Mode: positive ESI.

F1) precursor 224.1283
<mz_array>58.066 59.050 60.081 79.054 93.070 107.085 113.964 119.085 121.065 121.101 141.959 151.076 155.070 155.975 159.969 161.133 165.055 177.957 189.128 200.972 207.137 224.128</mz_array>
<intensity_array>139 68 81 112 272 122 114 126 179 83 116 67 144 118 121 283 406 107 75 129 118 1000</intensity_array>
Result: The ion is C12H18NO3+. (p = 0.92). Elutes at 1.7 min.
Peaks:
m/z 58.066 C3H8N+
m/z 59.050 C3H7O+
m/z 60.081 C3H10N+
m/z 79.054 C6H7+
m/z 93.070 C7H9+
m/z 107.085 C8H11+
m/z 119.085 C9H11+
m/z 121.065 C8H9O+
m/z 121.101 C9H13+
m/z 151.076 C9H11O2+ loss of C3H7NO
m/z 155.070 C8H11O3+ loss of C4H7N
m/z 165.055 C9H9O3+ loss of C3H9N
m/z 224.128 C12H18NO3+ (precursor)

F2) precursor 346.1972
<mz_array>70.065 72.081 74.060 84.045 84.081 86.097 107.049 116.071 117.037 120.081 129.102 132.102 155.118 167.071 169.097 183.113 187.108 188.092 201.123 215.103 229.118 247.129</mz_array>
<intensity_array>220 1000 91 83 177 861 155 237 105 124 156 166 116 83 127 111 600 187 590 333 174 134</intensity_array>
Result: C15H28N3O6+; most likely C15H27N3O6 as [M+H]+. No structure assigned. (p = 0.96). Elutes at 1.9 min.
Structure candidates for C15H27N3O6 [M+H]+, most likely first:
Val-Asp-Ile, CCC(C)C(NC(=O)C(CC(=O)O)NC(=O)C(N)C(C)C)C(=O)O (0.09)
Val-Asp-Leu, CC(C)CC(NC(=O)C(CC(=O)O)NC(=O)C(N)C(C)C)C(=O)O (0.07)
not listed (0.84)
Peaks:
m/z 70.065 C4H8N+
m/z 72.081 C4H10N+
m/z 74.060 C3H8NO+
m/z 84.045 C4H6NO+
m/z 84.081 C5H10N+
m/z 86.097 C5H12N+
m/z 107.049 C7H7O+
m/z 116.071 C5H10NO2+
m/z 120.081 C8H10N+
m/z 129.102 C6H13N2O+
m/z 132.102 C6H14NO2+
m/z 155.118 C8H15N2O+
m/z 167.071 C9H11O3+
m/z 169.097 C8H13N2O2+
m/z 183.113 C9H15N2O2+
m/z 187.108 C8H15N2O3+
m/z 188.092 C8H14NO4+
m/z 201.123 C9H17N2O3+
m/z 215.103 C9H15N2O4+
m/z 229.118 C10H17N2O4+
m/z 247.129 C10H19N2O5+ loss of C5H9NO

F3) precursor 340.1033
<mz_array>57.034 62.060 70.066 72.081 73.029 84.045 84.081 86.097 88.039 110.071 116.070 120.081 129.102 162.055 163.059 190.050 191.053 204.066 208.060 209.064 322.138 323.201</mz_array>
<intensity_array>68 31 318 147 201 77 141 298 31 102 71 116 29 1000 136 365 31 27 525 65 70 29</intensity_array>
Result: C15H18NO8+; most likely C15H17NO8 as [M+H]+. No structure assigned. (p = 0.97). Elutes at 1.9 min.
Peaks:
m/z 57.034 C3H5O+
m/z 70.066 C4H8N+
m/z 72.081 C4H10N+
m/z 73.029 C3H5O2+
m/z 84.045 C4H6NO+
m/z 84.081 C5H10N+
m/z 86.097 C5H12N+
m/z 116.070 C5H10NO2+
m/z 120.081 C8H10N+
m/z 162.055 C9H8NO2+
m/z 190.050 C10H8NO3+
m/z 208.060 C10H10NO4+

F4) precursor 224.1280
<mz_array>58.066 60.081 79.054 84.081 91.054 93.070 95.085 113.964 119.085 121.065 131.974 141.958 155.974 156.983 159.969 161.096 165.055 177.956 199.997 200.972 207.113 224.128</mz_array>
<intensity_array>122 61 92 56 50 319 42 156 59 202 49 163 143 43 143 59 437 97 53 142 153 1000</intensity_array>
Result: The ion is C12H18NO3+. (p = 1.00). Elutes at 2.1 min.
Peaks:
m/z 58.066 C3H8N+
m/z 60.081 C3H10N+
m/z 79.054 C6H7+
m/z 84.081 C5H10N+
m/z 91.054 C7H7+
m/z 93.070 C7H9+
m/z 95.085 C7H11+
m/z 119.085 C9H11+
m/z 121.065 C8H9O+
m/z 161.096 C11H13O+ loss of CH5NO2
m/z 165.055 C9H9O3+ loss of C3H9N
m/z 224.128 C12H18NO3+ (precursor)

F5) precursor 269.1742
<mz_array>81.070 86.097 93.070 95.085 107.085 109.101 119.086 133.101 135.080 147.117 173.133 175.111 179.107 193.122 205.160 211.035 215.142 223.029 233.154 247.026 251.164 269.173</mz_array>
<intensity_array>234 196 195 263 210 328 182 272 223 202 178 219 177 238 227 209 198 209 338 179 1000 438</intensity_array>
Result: Level 4: C15H25O4+. Elutes at 2.3 min.
Peaks:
m/z 81.070 C6H9+
m/z 93.070 C7H9+
m/z 95.085 C7H11+
m/z 107.085 C8H11+
m/z 109.101 C8H13+
m/z 119.086 C9H11+
m/z 133.101 C10H13+
m/z 135.080 C9H11O+
m/z 147.117 C11H15+
m/z 173.133 C13H17+ loss of C2H8O4
m/z 175.111 C12H15O+ loss of C3H10O3
m/z 179.107 C11H15O2+ loss of C4H10O2
m/z 193.122 C12H17O2+ loss of C3H8O2
m/z 205.160 C14H21O+ loss of CH2O2 + H2O
m/z 215.142 C15H19O+ loss of 3 H2O
m/z 233.154 C15H21O2+ loss of 2 H2O
m/z 251.164 C15H23O3+ loss of H2O
m/z 269.173 C15H25O4+ (precursor)

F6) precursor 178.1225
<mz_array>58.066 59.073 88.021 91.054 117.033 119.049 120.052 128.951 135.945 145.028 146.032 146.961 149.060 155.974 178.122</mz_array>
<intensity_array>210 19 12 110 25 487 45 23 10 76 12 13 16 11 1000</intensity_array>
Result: The ion is C11H16NO+. (p = 1.00). Elutes at 2.5 min.
Structure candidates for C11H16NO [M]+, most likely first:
(3-formylphenyl)methyl-trimethylazanium, C[N+](C)(C)Cc1cccc(C=O)c1 (0.18)
(2-formylphenyl)methyl-trimethylazanium, C[N+](C)(C)Cc1ccccc1C=O (0.18)
trimethyl(phenacyl)azanium, C[N+](C)(C)CC(=O)c1ccccc1 (0.16)
(4-formylphenyl)methyl-trimethylazanium, C[N+](C)(C)Cc1ccc(C=O)cc1 (0.04)
not listed (0.44)
Peaks:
m/z 58.066 C3H8N+
m/z 91.054 C7H7+ loss of C4H9NO
m/z 119.049 C8H7O+ loss of C3H9N
m/z 178.122 C11H16NO+ (precursor)

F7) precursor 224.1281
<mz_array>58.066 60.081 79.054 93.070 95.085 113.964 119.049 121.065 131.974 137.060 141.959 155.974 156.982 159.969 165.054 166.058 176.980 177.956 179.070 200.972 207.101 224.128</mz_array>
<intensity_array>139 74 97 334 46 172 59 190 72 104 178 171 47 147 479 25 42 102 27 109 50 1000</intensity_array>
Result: The ion is C12H18NO3+. (p = 1.00). Elutes at 2.8 min.
Peaks:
m/z 58.066 C3H8N+
m/z 60.081 C3H10N+
m/z 79.054 C6H7+
m/z 93.070 C7H9+
m/z 95.085 C7H11+
m/z 119.049 C8H7O+
m/z 121.065 C8H9O+
m/z 137.060 C8H9O2+ loss of C4H9NO
m/z 165.054 C9H9O3+ loss of C3H9N
m/z 179.070 C10H11O3+ loss of C2H7N
m/z 207.101 C12H15O3+ loss of NH3
m/z 224.128 C12H18NO3+ (precursor)

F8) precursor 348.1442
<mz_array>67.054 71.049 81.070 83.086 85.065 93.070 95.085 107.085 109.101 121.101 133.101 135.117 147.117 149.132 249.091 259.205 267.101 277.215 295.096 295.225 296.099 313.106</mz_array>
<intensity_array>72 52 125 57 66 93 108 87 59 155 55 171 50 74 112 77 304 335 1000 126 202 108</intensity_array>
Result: C18H22NO6+; most likely C18H18O6 as [M+NH4]+. No structure assigned. (p = 0.95). Elutes at 2.9 min.
Structure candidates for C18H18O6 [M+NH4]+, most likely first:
O=C(O)CCc1ccc(O)c(-c2cc(CCC(=O)O)ccc2O)c1 (0.20)
2,2-bis(3-hydroxyphenyl)hexanedioic acid, O=C(O)CCCC(C(=O)O)(c1cccc(O)c1)c1cccc(O)c1 (0.05)
not listed (0.75)
Peaks:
m/z 67.054 C5H7+
m/z 71.049 C4H7O+
m/z 81.070 C6H9+
m/z 83.086 C6H11+
m/z 85.065 C5H9O+
m/z 93.070 C7H9+
m/z 95.085 C7H11+
m/z 107.085 C8H11+
m/z 109.101 C8H13+
m/z 121.101 C9H13+
m/z 133.101 C10H13+
m/z 135.117 C10H15+
m/z 147.117 C11H15+
m/z 149.132 C11H17+
m/z 249.091 C17H13O2+ loss of CH9NO4
m/z 267.101 C17H15O3+ loss of CH7NO3
m/z 295.096 C18H15O4+ loss of 2 H2O + NH3
m/z 313.106 C18H17O5+ loss of H2O + NH3

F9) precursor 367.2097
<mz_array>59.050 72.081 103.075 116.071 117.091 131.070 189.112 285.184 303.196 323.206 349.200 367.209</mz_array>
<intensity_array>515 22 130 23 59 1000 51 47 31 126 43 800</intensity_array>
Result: C18H32NaO6+; most likely C18H32O6 as [M+Na]+. No structure assigned. Another ion of the same compound would help confirm this. (p = 0.90). Elutes at 2.9 min.
Peaks:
m/z 59.050 C3H7O+
m/z 103.075 C5H11O2+
m/z 117.091 C6H13O2+
m/z 131.070 C6H11O3+
m/z 189.112 C9H17O4+
m/z 349.200 C18H30NaO5+ loss of H2O
m/z 367.209 C18H32NaO6+ (precursor)

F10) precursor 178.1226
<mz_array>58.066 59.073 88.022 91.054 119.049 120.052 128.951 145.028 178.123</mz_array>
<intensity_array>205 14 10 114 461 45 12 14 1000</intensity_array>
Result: The ion is C11H16NO+. Likely class: Benzene and substituted derivatives. (p = 1.00). Elutes at 3.0 min.
Structure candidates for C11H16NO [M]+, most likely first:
(3-formylphenyl)methyl-trimethylazanium, C[N+](C)(C)Cc1cccc(C=O)c1 (0.34)
(2-formylphenyl)methyl-trimethylazanium, C[N+](C)(C)Cc1ccccc1C=O (0.27)
trimethyl(phenacyl)azanium, C[N+](C)(C)CC(=O)c1ccccc1 (0.16)
(4-formylphenyl)methyl-trimethylazanium, C[N+](C)(C)Cc1ccc(C=O)cc1 (0.04)
not listed (0.19)
Peaks:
m/z 58.066 C3H8N+
m/z 91.054 C7H7+ loss of C4H9NO
m/z 119.049 C8H7O+ loss of C3H9N
m/z 178.123 C11H16NO+ (precursor)

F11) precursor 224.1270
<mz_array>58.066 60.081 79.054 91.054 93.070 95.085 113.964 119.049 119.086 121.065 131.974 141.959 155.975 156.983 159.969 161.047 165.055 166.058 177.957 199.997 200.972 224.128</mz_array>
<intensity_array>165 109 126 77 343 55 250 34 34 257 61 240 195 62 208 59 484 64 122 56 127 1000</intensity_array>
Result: The ion is C12H18NO3+. (p = 1.00). Elutes at 3.1 min.
Peaks:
m/z 58.066 C3H8N+
m/z 60.081 C3H10N+
m/z 79.054 C6H7+
m/z 91.054 C7H7+
m/z 93.070 C7H9+
m/z 95.085 C7H11+
m/z 119.049 C8H7O+
m/z 119.086 C9H11+
m/z 121.065 C8H9O+
m/z 165.055 C9H9O3+ loss of C3H9N
m/z 224.128 C12H18NO3+ (precursor)

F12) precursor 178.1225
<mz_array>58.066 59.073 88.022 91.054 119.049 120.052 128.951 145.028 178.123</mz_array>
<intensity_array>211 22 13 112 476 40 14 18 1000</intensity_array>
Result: The ion is C11H16NO+. (p = 1.00). Elutes at 3.2 min.
Structure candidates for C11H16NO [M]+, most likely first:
(3-formylphenyl)methyl-trimethylazanium, C[N+](C)(C)Cc1cccc(C=O)c1 (0.34)
(2-formylphenyl)methyl-trimethylazanium, C[N+](C)(C)Cc1ccccc1C=O (0.27)
trimethyl(phenacyl)azanium, C[N+](C)(C)CC(=O)c1ccccc1 (0.16)
(4-formylphenyl)methyl-trimethylazanium, C[N+](C)(C)Cc1ccc(C=O)cc1 (0.04)
not listed (0.19)
Peaks:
m/z 58.066 C3H8N+
m/z 91.054 C7H7+ loss of C4H9NO
m/z 119.049 C8H7O+ loss of C3H9N
m/z 178.123 C11H16NO+ (precursor)

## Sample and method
Sample origin: Mus musculus
Acquired on: Q Exactive
This injection: strain: C57BL/6N; method: C18 UHPLC, Q Exactive, positive mode; material: feces
Data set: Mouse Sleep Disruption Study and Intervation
